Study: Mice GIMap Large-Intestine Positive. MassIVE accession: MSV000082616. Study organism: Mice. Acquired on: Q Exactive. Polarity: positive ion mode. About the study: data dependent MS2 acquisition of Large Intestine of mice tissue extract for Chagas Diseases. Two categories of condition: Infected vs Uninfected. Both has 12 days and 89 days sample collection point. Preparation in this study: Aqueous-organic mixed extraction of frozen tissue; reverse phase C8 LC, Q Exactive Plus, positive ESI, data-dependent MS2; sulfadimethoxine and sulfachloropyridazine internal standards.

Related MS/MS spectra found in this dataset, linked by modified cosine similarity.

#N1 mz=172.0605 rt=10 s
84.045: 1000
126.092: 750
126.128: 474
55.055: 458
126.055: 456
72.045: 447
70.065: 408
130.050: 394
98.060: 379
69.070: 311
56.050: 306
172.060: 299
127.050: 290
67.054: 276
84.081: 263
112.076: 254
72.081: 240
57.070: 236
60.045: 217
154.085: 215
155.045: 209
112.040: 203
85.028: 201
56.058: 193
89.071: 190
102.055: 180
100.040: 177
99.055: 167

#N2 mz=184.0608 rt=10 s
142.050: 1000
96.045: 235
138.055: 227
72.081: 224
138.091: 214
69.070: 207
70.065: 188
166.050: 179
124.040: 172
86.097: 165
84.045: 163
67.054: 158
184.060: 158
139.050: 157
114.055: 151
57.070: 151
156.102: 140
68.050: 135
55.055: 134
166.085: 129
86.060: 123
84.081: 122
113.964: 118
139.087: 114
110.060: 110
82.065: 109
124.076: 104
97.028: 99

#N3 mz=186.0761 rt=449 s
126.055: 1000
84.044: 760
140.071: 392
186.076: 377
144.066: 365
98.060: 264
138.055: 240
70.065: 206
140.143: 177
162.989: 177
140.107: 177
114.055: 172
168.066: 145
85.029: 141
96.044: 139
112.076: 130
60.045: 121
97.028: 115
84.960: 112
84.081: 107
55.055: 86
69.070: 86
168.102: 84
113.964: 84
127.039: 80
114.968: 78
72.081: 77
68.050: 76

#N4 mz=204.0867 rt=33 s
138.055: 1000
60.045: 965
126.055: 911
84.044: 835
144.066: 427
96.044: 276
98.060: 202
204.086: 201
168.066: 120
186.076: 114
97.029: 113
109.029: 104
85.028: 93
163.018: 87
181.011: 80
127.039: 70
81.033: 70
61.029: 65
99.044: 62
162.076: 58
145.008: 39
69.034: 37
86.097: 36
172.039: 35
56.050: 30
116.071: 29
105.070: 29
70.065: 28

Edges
N4 = N3 +H2O (18.011)
N3 = N1 +CH2 (14.016)
N2 = N1 +C (12.000)

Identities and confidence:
N4: [M+H-H2O]+, C8H15NO6, N(=C(C)O)C1C(O)OC(CO)C(O)C1O, N-acetylglucosamine [level 2] Could also be N-Acetyl-D-Mannosamine (CC(=O)NC(C=O)C(O)C(O)C(O)CO). Compound class: Organooxygen compounds.
N3: The ion is C8H12NO4+. (p = 1.00)
N1: The ion is C7H10NO4+.
N2: The ion is C8H10NO4+. (p = 0.98)
